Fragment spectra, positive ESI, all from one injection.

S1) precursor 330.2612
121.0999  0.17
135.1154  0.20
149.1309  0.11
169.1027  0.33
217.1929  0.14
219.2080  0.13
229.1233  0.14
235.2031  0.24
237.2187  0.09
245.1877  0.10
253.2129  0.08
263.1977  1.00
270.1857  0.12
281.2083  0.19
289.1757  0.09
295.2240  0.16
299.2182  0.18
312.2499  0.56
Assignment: The ion is C18H36NO4+. It comes off at 9.9 min.
Peak formulas, by exact mass: 312.2499 = C18H34NO3+ (loss of H2O); 299.2182 = C17H31O4+ (loss of CH5N); 295.2240 = C18H31O3+ (loss of H2O + NH3); 281.2083 = C17H29O3+ (loss of CH7NO); 263.1977 = C17H27O2+ (loss of CH9NO2); 253.2129 = C16H29O2+ (loss of C2H7NO2); 245.1877 = C17H25O+ (loss of CH11NO3); 237.2187 = C16H29O+ (loss of C2H7NO3); 235.2031 = C16H27O+ (loss of C2H9NO3); 219.2080 = C16H27+; 217.1929 = C16H25+; 149.1309 = C11H17+; 135.1154 = C10H15+; 121.0999 = C9H13+

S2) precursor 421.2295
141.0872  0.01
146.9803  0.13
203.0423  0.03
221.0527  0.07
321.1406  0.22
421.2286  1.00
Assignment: Ion C18H39NaO7P+, likely [M+Na]+ of C18H39O7P; structure open. Likely class: Organic phosphoric acids and derivatives. It comes off at 9.7 min.
Possible structures for C18H39O7P [M+Na]+ (probability): 0.17 Tri(butoxyethyl)phosphate, CCCCOCCOP(=O)(OCCOCCCC)OCCOCCCC; 0.83 other
Peak formulas, by exact mass: 421.2286 = C18H39NaO7P+ precursor; 321.1406 = C12H27NaO6P+; 221.0527 = C6H15NaO5P+; 203.0423 = C6H13NaO4P+; 146.9803 = C2H5NaO4P+

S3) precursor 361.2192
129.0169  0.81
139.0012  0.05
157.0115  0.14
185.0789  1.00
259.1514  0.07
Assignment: [M+H]+, C18H32O7, O(CCCC)C(=O)CC(O)(CC(=O)OCCCC)C(=O)OCCCC, Tributyl citrate [level 2] A positional isomer or stereoisomer could give the same spectrum. Belongs to Organic acids and derivatives > Carboxylic acids and derivatives. It comes off at 9.8 min.
Peak formulas, by exact mass: 259.1514 = C13H23O5+; 185.0789 = C9H13O4+; 157.0115 = C6H5O5+; 129.0169 = C5H5O4+

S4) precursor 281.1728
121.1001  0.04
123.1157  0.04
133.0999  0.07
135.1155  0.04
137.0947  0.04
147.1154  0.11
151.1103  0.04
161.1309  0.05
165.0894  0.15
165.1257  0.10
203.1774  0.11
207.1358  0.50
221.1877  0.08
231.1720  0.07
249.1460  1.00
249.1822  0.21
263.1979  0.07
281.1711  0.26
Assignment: The ion is C16H25O4+. It comes off at 9.6 min.
Peak formulas, by exact mass: 281.1711 = C16H25O4+ precursor; 249.1460 = C15H21O3+ (loss of CH4O); 207.1358 = C13H19O2+ (loss of C3H6O2); 203.1774 = C15H23+ (loss of CH2O4); 165.1257 = C11H17O+; 165.0894 = C10H13O2+; 161.1309 = C12H17+; 151.1103 = C10H15O+; 147.1154 = C11H15+; 137.0947 = C9H13O+; 135.1155 = C10H15+; 133.0999 = C10H13+; 123.1157 = C9H15+; 121.1001 = C9H13+

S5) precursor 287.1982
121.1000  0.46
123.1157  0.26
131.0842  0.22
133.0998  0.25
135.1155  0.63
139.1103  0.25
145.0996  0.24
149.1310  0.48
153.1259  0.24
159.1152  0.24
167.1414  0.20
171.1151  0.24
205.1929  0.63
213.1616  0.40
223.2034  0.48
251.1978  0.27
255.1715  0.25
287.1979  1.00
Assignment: The ion is C19H27O2+. It comes off at 10.0 min.
Peak formulas, by exact mass: 287.1979 = C19H27O2+ precursor; 255.1715 = C18H23O+ (loss of CH4O); 213.1616 = C16H21+ (loss of C3H6O2); 205.1929 = C15H25+ (loss of C4H2O2); 171.1151 = C13H15+; 167.1414 = C11H19O+; 159.1152 = C12H15+; 153.1259 = C10H17O+; 149.1310 = C11H17+; 145.0996 = C11H13+; 139.1103 = C9H15O+; 135.1155 = C10H15+; 133.0998 = C10H13+; 131.0842 = C10H11+; 123.1157 = C9H15+; 121.1000 = C9H13+

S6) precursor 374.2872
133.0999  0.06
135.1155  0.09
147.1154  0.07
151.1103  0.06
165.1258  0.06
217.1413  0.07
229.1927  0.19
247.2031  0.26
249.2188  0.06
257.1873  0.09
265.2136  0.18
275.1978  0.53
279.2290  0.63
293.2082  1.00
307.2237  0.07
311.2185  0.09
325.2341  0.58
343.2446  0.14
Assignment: The ion is C20H40NO5+. It comes off at 9.9 min.
Peak formulas, by exact mass: 343.2446 = C19H35O5+ (loss of CH5N); 325.2341 = C19H33O4+ (loss of CH7NO); 311.2185 = C18H31O4+ (loss of C2H9NO); 307.2237 = C19H31O3+ (loss of CH9NO2); 293.2082 = C18H29O3+ (loss of C2H11NO2); 279.2290 = C18H31O2+ (loss of C2H9NO3); 275.1978 = C18H27O2+ (loss of C2H13NO3); 265.2136 = C17H29O2+; 257.1873 = C18H25O+; 249.2188 = C17H29O+; 247.2031 = C17H27O+; 229.1927 = C17H25+; 217.1413 = C11H21O4+; 165.1258 = C11H17O+; 151.1103 = C10H15O+; 147.1154 = C11H15+; 135.1155 = C10H15+; 133.0999 = C10H13+

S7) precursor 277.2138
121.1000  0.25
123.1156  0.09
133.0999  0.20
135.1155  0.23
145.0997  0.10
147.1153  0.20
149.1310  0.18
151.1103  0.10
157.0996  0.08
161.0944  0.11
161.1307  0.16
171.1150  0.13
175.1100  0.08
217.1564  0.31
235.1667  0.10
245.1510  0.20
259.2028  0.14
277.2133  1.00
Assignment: The ion is C18H29O2+. It comes off at 9.8 min.
Peak formulas, by exact mass: 277.2133 = C18H29O2+ precursor; 259.2028 = C18H27O+ (loss of H2O); 235.1667 = C15H23O2+ (loss of C3H6); 217.1564 = C15H21O+ (loss of C3H8O); 175.1100 = C12H15O+; 161.1307 = C12H17+; 161.0944 = C11H13O+; 151.1103 = C10H15O+; 149.1310 = C11H17+; 147.1153 = C11H15+; 145.0997 = C11H13+; 135.1155 = C10H15+; 133.0999 = C10H13+; 123.1156 = C9H15+; 121.1000 = C9H13+

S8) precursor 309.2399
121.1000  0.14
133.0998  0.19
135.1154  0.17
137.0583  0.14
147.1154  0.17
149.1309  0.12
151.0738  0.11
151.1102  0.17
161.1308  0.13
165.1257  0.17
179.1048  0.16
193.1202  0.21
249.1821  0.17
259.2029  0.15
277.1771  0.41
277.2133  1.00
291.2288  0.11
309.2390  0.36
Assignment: The ion is C19H33O3+. It comes off at 9.9 min.
Peak formulas, by exact mass: 309.2390 = C19H33O3+ precursor; 291.2288 = C19H31O2+ (loss of H2O); 277.2133 = C18H29O2+ (loss of CH4O); 259.2029 = C18H27O+ (loss of CH6O2); 249.1821 = C16H25O2+ (loss of C3H8O); 193.1202 = C12H17O2+; 179.1048 = C11H15O2+; 165.1257 = C11H17O+; 161.1308 = C12H17+; 151.1102 = C10H15O+; 151.0738 = C9H11O2+; 149.1309 = C11H17+; 147.1154 = C11H15+; 137.0583 = C8H9O2+; 135.1154 = C10H15+; 133.0998 = C10H13+; 121.1000 = C9H13+

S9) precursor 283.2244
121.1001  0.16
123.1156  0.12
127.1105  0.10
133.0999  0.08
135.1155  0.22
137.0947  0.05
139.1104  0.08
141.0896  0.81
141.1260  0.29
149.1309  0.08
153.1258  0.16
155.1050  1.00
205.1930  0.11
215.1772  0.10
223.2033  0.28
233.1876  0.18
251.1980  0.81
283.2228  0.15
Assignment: The ion is C17H31O3+. It comes off at 10.1 min.
Peak formulas, by exact mass: 283.2228 = C17H31O3+ precursor; 251.1980 = C16H27O2+ (loss of CH4O); 233.1876 = C16H25O+ (loss of CH6O2); 223.2033 = C15H27O+ (loss of C2H4O2); 215.1772 = C16H23+ (loss of CH8O3); 205.1930 = C15H25+ (loss of C2H6O3); 155.1050 = C9H15O2+; 153.1258 = C10H17O+; 149.1309 = C11H17+; 141.1260 = C9H17O+; 141.0896 = C8H13O2+; 139.1104 = C9H15O+; 137.0947 = C9H13O+; 135.1155 = C10H15+; 133.0999 = C10H13+; 127.1105 = C8H15O+; 123.1156 = C9H15+; 121.1001 = C9H13+

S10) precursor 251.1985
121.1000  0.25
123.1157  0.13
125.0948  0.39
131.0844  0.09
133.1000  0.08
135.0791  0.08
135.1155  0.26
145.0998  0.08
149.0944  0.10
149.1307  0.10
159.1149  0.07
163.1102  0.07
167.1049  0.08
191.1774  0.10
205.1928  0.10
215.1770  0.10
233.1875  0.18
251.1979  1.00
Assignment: The ion is C16H27O2+. May be an in-source fragment of S9. It comes off at 10.2 min.
Peak formulas, by exact mass: 251.1979 = C16H27O2+ precursor; 233.1875 = C16H25O+ (loss of H2O); 215.1770 = C16H23+ (loss of 2 H2O); 205.1928 = C15H25+ (loss of CH2O2); 191.1774 = C14H23+ (loss of C2H4O2); 167.1049 = C10H15O2+ (loss of C6H12); 163.1102 = C11H15O+ (loss of C5H12O); 149.1307 = C11H17+; 149.0944 = C10H13O+; 135.1155 = C10H15+; 135.0791 = C9H11O+; 133.1000 = C10H13+; 131.0844 = C10H11+; 125.0948 = C8H13O+; 123.1157 = C9H15+; 121.1000 = C9H13+

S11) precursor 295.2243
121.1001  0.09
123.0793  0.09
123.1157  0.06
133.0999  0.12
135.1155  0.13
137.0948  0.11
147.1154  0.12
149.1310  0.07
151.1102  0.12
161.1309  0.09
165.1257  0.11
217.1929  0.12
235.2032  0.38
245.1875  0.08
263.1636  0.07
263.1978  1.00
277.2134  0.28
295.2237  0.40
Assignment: The ion is C18H31O3+. It comes off at 9.9 min.
Peak formulas, by exact mass: 295.2237 = C18H31O3+ precursor; 277.2134 = C18H29O2+ (loss of H2O); 263.1978 = C17H27O2+ (loss of CH4O); 245.1875 = C17H25O+ (loss of CH6O2); 235.2032 = C16H27O+ (loss of C2H4O2); 217.1929 = C16H25+ (loss of C2H6O3); 165.1257 = C11H17O+; 161.1309 = C12H17+; 151.1102 = C10H15O+; 149.1310 = C11H17+; 147.1154 = C11H15+; 137.0948 = C9H13O+; 135.1155 = C10H15+; 133.0999 = C10H13+; 123.1157 = C9H15+; 123.0793 = C8H11O+; 121.1001 = C9H13+

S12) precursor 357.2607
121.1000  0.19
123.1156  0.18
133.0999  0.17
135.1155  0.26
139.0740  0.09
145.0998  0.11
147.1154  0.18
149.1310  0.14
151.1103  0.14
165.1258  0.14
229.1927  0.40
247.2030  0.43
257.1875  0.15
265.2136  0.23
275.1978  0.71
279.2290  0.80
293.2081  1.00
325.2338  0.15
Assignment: Ion C20H37O5+, likely [M+H]+ of C20H36O5; structure open. It comes off at 9.9 min.
Peak formulas, by exact mass: 325.2338 = C19H33O4+ (loss of CH4O); 293.2081 = C18H29O3+ (loss of C2H8O2); 279.2290 = C18H31O2+ (loss of C2H6O3); 275.1978 = C18H27O2+ (loss of C2H10O3); 265.2136 = C17H29O2+ (loss of C3H8O3); 257.1875 = C18H25O+; 247.2030 = C17H27O+; 229.1927 = C17H25+; 165.1258 = C11H17O+; 151.1103 = C10H15O+; 149.1310 = C11H17+; 147.1154 = C11H15+; 145.0998 = C11H13+; 139.0740 = C8H11O2+; 135.1155 = C10H15+; 133.0999 = C10H13+; 123.1156 = C9H15+; 121.1000 = C9H13+

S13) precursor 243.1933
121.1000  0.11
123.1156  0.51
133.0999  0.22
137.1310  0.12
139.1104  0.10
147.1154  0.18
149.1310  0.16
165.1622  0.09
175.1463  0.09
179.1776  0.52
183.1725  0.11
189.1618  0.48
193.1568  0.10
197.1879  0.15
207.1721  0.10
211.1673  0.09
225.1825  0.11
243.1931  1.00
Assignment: The ion is C14H27O3+. It comes off at 9.7 min.
Peak formulas, by exact mass: 243.1931 = C14H27O3+ precursor; 225.1825 = C14H25O2+ (loss of H2O); 211.1673 = C13H23O2+ (loss of CH4O); 207.1721 = C14H23O+ (loss of 2 H2O); 197.1879 = C13H25O+ (loss of CH2O2); 193.1568 = C13H21O+ (loss of CH6O2); 189.1618 = C14H21+ (loss of 3 H2O); 183.1725 = C12H23O+ (loss of C2H4O2); 179.1776 = C13H23+ (loss of CH2O2 + H2O); 175.1463 = C13H19+ (loss of CH8O3); 165.1622 = C12H21+ (loss of C2H6O3); 149.1310 = C11H17+ (loss of C3H10O3); 147.1154 = C11H15+ (loss of C3H12O3); 139.1104 = C9H15O+; 137.1310 = C10H17+; 133.0999 = C10H13+; 123.1156 = C9H15+; 121.1000 = C9H13+

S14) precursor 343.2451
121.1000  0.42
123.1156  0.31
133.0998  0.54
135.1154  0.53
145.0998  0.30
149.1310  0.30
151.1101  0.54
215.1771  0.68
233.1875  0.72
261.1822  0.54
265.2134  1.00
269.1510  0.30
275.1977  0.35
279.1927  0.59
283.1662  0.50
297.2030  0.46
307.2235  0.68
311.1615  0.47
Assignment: Ion C19H35O5+, likely [M+H]+ of C19H34O5; structure open. It comes off at 9.8 min.
Peak formulas, by exact mass: 307.2235 = C19H31O3+ (loss of 2 H2O); 297.2030 = C17H29O4+ (loss of C2H6O); 279.1927 = C17H27O3+ (loss of C2H8O2); 275.1977 = C18H27O2+ (loss of CH8O3); 265.2134 = C17H29O2+ (loss of C2H6O3); 261.1822 = C17H25O2+ (loss of C2H10O3); 233.1875 = C16H25O+; 215.1771 = C16H23+; 151.1101 = C10H15O+; 149.1310 = C11H17+; 145.0998 = C11H13+; 135.1154 = C10H15+; 133.0998 = C10H13+; 123.1156 = C9H15+; 121.1000 = C9H13+

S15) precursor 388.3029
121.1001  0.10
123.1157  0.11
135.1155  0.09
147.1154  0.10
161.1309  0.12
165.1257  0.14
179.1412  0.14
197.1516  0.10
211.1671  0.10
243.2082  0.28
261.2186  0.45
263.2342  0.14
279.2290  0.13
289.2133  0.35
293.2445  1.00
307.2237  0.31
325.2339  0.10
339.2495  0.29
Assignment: The ion is C21H42NO5+. It comes off at 10.2 min.
Peak formulas, by exact mass: 339.2495 = C20H35O4+ (loss of CH7NO); 325.2339 = C19H33O4+ (loss of C2H9NO); 307.2237 = C19H31O3+ (loss of C2H11NO2); 293.2445 = C19H33O2+ (loss of C2H9NO3); 289.2133 = C19H29O2+ (loss of C2H13NO3); 279.2290 = C18H31O2+; 263.2342 = C18H31O+; 261.2186 = C18H29O+; 243.2082 = C18H27+; 211.1671 = C13H23O2+; 197.1516 = C12H21O2+; 179.1412 = C12H19O+; 165.1257 = C11H17O+; 161.1309 = C12H17+; 147.1154 = C11H15+; 135.1155 = C10H15+; 123.1157 = C9H15+; 121.1001 = C9H13+

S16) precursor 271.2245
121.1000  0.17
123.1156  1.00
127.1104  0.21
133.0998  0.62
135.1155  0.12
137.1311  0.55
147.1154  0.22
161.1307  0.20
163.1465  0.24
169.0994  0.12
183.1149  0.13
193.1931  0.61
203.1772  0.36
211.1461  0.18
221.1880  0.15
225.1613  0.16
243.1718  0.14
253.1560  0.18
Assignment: Ion C16H31O3+, likely [M+H]+ of C16H30O3; structure open. It comes off at 9.8 min.
Peak formulas, by exact mass: 221.1880 = C15H25O+ (loss of CH6O2); 203.1772 = C15H23+ (loss of CH8O3); 193.1931 = C14H25+ (loss of C2H6O3); 147.1154 = C11H15+; 137.1311 = C10H17+; 135.1155 = C10H15+; 133.0998 = C10H13+; 127.1104 = C8H15O+; 123.1156 = C9H15+; 121.1000 = C9H13+

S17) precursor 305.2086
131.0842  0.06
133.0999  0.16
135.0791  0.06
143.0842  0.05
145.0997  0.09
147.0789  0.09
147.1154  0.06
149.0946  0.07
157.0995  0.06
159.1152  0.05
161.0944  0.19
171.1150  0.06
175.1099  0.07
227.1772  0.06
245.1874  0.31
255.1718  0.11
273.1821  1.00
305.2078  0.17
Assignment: The ion is C19H29O3+. It comes off at 9.8 min.
Peak formulas, by exact mass: 305.2078 = C19H29O3+ precursor; 273.1821 = C18H25O2+ (loss of CH4O); 255.1718 = C18H23O+ (loss of CH6O2); 245.1874 = C17H25O+ (loss of C2H4O2); 227.1772 = C17H23+ (loss of C2H6O3); 175.1099 = C12H15O+; 171.1150 = C13H15+; 161.0944 = C11H13O+; 159.1152 = C12H15+; 157.0995 = C12H13+; 149.0946 = C10H13O+; 147.1154 = C11H15+; 147.0789 = C10H11O+; 145.0997 = C11H13+; 143.0842 = C11H11+; 135.0791 = C9H11O+; 133.0999 = C10H13+; 131.0842 = C10H11+

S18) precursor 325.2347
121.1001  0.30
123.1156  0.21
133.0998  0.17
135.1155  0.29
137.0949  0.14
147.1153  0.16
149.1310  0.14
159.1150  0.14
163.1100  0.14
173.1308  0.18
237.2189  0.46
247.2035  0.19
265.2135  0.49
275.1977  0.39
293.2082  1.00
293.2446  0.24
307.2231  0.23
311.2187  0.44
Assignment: The ion is C19H33O4+. It comes off at 10.3 min.
Peak formulas, by exact mass: 311.2187 = C18H31O4+ (loss of CH2); 307.2231 = C19H31O3+ (loss of H2O); 293.2082 = C18H29O3+ (loss of CH4O); 275.1977 = C18H27O2+ (loss of CH6O2); 265.2135 = C17H29O2+ (loss of C2H4O2); 247.2035 = C17H27O+ (loss of C2H6O3); 237.2189 = C16H29O+ (loss of C3H4O3); 173.1308 = C13H17+; 163.1100 = C11H15O+; 159.1150 = C12H15+; 149.1310 = C11H17+; 147.1153 = C11H15+; 137.0949 = C9H13O+; 135.1155 = C10H15+; 133.0998 = C10H13+; 123.1156 = C9H15+; 121.1001 = C9H13+

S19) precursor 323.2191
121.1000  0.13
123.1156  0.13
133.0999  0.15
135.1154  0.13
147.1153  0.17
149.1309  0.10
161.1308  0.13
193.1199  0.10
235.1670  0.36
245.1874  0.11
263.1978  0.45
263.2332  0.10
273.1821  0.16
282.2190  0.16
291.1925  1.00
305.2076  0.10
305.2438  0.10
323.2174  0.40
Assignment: The ion is C19H31O4+. It comes off at 9.9 min.
Peak formulas, by exact mass: 323.2174 = C19H31O4+ precursor; 305.2076 = C19H29O3+ (loss of H2O); 291.1925 = C18H27O3+ (loss of CH4O); 273.1821 = C18H25O2+ (loss of CH6O2); 263.1978 = C17H27O2+ (loss of C2H4O2); 245.1874 = C17H25O+ (loss of C2H6O3); 235.1670 = C15H23O2+ (loss of C4H8O2); 193.1199 = C12H17O2+; 161.1308 = C12H17+; 149.1309 = C11H17+; 147.1153 = C11H15+; 135.1154 = C10H15+; 133.0999 = C10H13+; 123.1156 = C9H15+; 121.1000 = C9H13+

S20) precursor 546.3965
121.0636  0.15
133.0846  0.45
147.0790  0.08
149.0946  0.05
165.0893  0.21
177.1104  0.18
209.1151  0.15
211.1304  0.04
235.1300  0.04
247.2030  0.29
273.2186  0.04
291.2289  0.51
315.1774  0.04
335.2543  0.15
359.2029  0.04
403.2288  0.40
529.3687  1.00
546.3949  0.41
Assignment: Ion C29H56NO8+, likely [M+NH4]+ of C29H52O8; structure open. Likely class: Benzene and substituted derivatives. It comes off at 10.1 min.
Possible structures for C29H52O8 [M+NH4]+ (probability): 0.31 CCCCCCC(C)(C)c1ccc(OCCOCCOCCOCCOCCOCCOCCO)cc1; 0.15 CCCCCCCCCc1ccc(OCCOCCOCCOCCOCCOCCOCCO)cc1; 0.05 CCC(C)CCC(CC)c1ccc(OCCOCCOCCOCCOCCOCCOCCO)cc1; 0.04 CC(C)CCCCCCc1ccc(OCCOCCOCCOCCOCCOCCOCCO)cc1; 0.45 other
Peak formulas, by exact mass: 546.3949 = C29H56NO8+ precursor; 529.3687 = C29H53O8+ (loss of NH3); 403.2288 = C20H35O8+; 359.2029 = C18H31O7+; 315.1774 = C16H27O6+; 291.2289 = C19H31O2+; 273.2186 = C19H29O+; 247.2030 = C17H27O+; 235.1300 = C14H19O3+; 211.1304 = C12H19O3+; 209.1151 = C12H17O3+; 165.0893 = C10H13O2+; 149.0946 = C10H13O+; 147.0790 = C10H11O+; 121.0636 = C8H9O+

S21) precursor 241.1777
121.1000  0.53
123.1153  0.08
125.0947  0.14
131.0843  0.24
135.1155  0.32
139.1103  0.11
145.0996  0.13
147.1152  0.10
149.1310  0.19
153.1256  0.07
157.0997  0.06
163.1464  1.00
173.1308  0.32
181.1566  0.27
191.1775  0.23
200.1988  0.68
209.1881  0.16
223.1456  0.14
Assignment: The ion is C14H25O3+. It comes off at 10.0 min.
Peak formulas, by exact mass: 181.1566 = C12H21O+ (loss of C2H4O2); 173.1308 = C13H17+ (loss of CH8O3); 163.1464 = C12H19+ (loss of C2H6O3); 157.0997 = C12H13+ (loss of C2H12O3); 153.1256 = C10H17O+ (loss of C4H8O2); 149.1310 = C11H17+ (loss of C3H8O3); 147.1152 = C11H15+ (loss of C3H10O3); 145.0996 = C11H13+ (loss of C3H12O3); 139.1103 = C9H15O+; 135.1155 = C10H15+; 131.0843 = C10H11+; 125.0947 = C8H13O+; 123.1153 = C9H15+; 121.1000 = C9H13+

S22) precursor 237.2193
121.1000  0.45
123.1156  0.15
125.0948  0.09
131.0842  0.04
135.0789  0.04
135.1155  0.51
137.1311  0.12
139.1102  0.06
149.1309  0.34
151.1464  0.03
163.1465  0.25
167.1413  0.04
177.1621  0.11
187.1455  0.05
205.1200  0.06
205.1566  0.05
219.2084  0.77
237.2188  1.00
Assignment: The ion is C16H29O+. It comes off at 10.2 min.
Peak formulas, by exact mass: 237.2188 = C16H29O+ precursor; 219.2084 = C16H27+ (loss of H2O); 177.1621 = C13H21+ (loss of C3H8O); 167.1413 = C11H19O+ (loss of C5H10); 163.1465 = C12H19+ (loss of C4H10O); 151.1464 = C11H19+ (loss of C5H10O); 149.1309 = C11H17+ (loss of C5H12O); 139.1102 = C9H15O+ (loss of C7H14); 137.1311 = C10H17+; 135.1155 = C10H15+; 125.0948 = C8H13O+; 123.1156 = C9H15+; 121.1000 = C9H13+

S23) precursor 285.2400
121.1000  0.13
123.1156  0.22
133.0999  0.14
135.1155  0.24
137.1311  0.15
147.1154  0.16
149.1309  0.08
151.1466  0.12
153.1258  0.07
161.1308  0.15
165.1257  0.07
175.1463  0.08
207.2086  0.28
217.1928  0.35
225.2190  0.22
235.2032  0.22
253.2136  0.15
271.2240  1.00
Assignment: The ion is C17H33O3+. Likely class: Fatty Acyls. Possibly formed in the source. It comes off at 10.3 min.
Peak formulas, by exact mass: 271.2240 = C16H31O3+ (loss of CH2); 253.2136 = C16H29O2+ (loss of CH4O); 235.2032 = C16H27O+ (loss of CH6O2); 225.2190 = C15H29O+ (loss of C2H4O2); 217.1928 = C16H25+ (loss of CH8O3); 207.2086 = C15H27+ (loss of C2H6O3); 153.1258 = C10H17O+; 151.1466 = C11H19+; 149.1309 = C11H17+; 147.1154 = C11H15+; 137.1311 = C10H17+; 135.1155 = C10H15+; 133.0999 = C10H13+; 123.1156 = C9H15+; 121.1000 = C9H13+

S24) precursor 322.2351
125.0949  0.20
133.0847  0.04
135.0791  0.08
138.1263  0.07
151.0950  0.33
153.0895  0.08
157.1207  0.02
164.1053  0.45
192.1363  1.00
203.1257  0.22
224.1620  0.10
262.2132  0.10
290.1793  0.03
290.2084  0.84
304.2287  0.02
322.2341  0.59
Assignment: Ion C19H32NO3+, likely [M+H]+ of C19H31NO3; structure open. Likely class: Organooxygen compounds. It comes off at 10.0 min.
Peak formulas, by exact mass: 322.2341 = C19H32NO3+ precursor; 290.2084 = C18H28NO2+ (loss of CH4O); 262.2132 = C17H28NO+ (loss of C2H4O2); 224.1620 = C13H22NO2+ (loss of C6H10O); 192.1363 = C12H18NO+; 164.1053 = C10H14NO+; 153.0895 = C9H13O2+; 138.1263 = C9H16N+; 135.0791 = C9H11O+; 125.0949 = C8H13O+

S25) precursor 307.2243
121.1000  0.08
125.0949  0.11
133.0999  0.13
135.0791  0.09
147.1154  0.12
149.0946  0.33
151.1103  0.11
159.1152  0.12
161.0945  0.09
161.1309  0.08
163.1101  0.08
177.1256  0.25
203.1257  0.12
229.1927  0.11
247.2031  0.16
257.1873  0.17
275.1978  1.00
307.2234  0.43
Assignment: Level 3: related to the [M+H]+ ion of 8-[3-oxo-2-[(E)-pent-2-enyl]cyclopenten-1-yl]octanoic acid, CCC=CCC1=C(CCCCCCCC(=O)O)CCC1=O, with +CH2 (+14.0157 Da). That gives C19H30O3 ([M+H]+). Treat the relationship as a lead only. It comes off at 10.1 min.
Peak formulas, by exact mass: 307.2234 = C19H31O3+ precursor; 275.1978 = C18H27O2+ (loss of CH4O); 257.1873 = C18H25O+ (loss of CH6O2); 247.2031 = C17H27O+ (loss of C2H4O2); 177.1256 = C12H17O+; 163.1101 = C11H15O+; 161.1309 = C12H17+; 159.1152 = C12H15+; 151.1103 = C10H15O+; 149.0946 = C10H13O+; 147.1154 = C11H15+; 135.0791 = C9H11O+; 133.0999 = C10H13+; 121.1000 = C9H13+

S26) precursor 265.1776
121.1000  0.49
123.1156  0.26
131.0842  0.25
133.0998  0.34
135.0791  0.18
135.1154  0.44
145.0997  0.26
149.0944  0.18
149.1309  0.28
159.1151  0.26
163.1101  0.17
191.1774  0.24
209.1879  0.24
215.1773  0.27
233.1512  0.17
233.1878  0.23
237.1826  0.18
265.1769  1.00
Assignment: The ion is C16H25O3+. It comes off at 9.8 min.
Peak formulas, by exact mass: 265.1769 = C16H25O3+ precursor; 237.1826 = C15H25O2+ (loss of CO); 233.1512 = C15H21O2+ (loss of CH4O); 209.1879 = C14H25O+ (loss of C2O2); 191.1774 = C14H23+ (loss of C2H2O3); 163.1101 = C11H15O+; 159.1151 = C12H15+; 149.1309 = C11H17+; 149.0944 = C10H13O+; 145.0997 = C11H13+; 135.1154 = C10H15+; 135.0791 = C9H11O+; 133.0998 = C10H13+; 131.0842 = C10H11+; 123.1156 = C9H15+; 121.1000 = C9H13+

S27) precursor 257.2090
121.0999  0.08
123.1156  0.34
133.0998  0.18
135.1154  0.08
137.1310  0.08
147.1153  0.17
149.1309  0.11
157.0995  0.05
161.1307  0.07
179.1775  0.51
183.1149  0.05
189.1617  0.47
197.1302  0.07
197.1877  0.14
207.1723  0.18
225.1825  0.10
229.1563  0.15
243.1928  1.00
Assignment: Ion C15H29O3+, likely [M+H]+ of C15H28O3; structure open. It comes off at 9.7 min.
Peak formulas, by exact mass: 243.1928 = C14H27O3+ (loss of CH2); 225.1825 = C14H25O2+ (loss of CH4O); 207.1723 = C14H23O+ (loss of CH6O2); 197.1877 = C13H25O+ (loss of C2H4O2); 189.1617 = C14H21+ (loss of CH8O3); 179.1775 = C13H23+ (loss of C2H6O3); 161.1307 = C12H17+ (loss of C3H12O3); 137.1310 = C10H17+; 135.1154 = C10H15+; 133.0998 = C10H13+; 123.1156 = C9H15+; 121.0999 = C9H13+

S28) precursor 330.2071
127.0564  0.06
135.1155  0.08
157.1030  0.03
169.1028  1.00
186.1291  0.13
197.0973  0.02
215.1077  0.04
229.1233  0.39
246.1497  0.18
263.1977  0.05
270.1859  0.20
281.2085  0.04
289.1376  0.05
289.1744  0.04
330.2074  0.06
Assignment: Ion C17H32NO3S+, likely [M+H]+ of C17H31NO3S; structure open. Likely class: Carboxylic acids and derivatives. It comes off at 9.7 min.
Peak formulas, by exact mass: 330.2074 = C17H32NO3S+ precursor; 270.1859 = C15H28NOS+ (loss of C2H4O2); 263.1977 = C17H27O2+ (loss of H5NOS); 246.1497 = C12H24NO2S+ (loss of C5H8O); 229.1233 = C12H21O2S+; 215.1077 = C11H19O2S+; 186.1291 = C10H20NS+; 169.1028 = C10H17S+; 135.1155 = C10H15+; 127.0564 = C7H11S+

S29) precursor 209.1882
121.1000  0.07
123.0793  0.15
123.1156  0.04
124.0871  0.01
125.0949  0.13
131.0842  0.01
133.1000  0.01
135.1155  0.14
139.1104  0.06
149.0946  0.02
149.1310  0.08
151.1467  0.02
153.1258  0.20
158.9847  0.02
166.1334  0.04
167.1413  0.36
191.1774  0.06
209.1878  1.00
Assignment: The ion is C14H25O+. It comes off at 9.7 min.
Peak formulas, by exact mass: 209.1878 = C14H25O+ precursor; 191.1774 = C14H23+ (loss of H2O); 167.1413 = C11H19O+ (loss of C3H6); 153.1258 = C10H17O+ (loss of C4H8); 151.1467 = C11H19+ (loss of C3H6O); 149.1310 = C11H17+ (loss of C3H8O); 139.1104 = C9H15O+ (loss of C5H10); 135.1155 = C10H15+ (loss of C4H10O); 125.0949 = C8H13O+ (loss of C6H12); 123.1156 = C9H15+ (loss of C5H10O); 123.0793 = C8H11O+ (loss of C6H14); 121.1000 = C9H13+ (loss of C5H12O)

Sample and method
Listed for the study as a whole: Synechococcus, environmental samples
Mass spectrometer: Orbitrap Fusion
Preparation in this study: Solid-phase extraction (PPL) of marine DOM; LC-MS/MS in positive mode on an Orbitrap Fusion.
This injection: material: algal extract diluted in marine DOM; method: positive mode MS2, Orbitrap Fusion
Title: DOM Interlab-LCMS 2021 - lab20
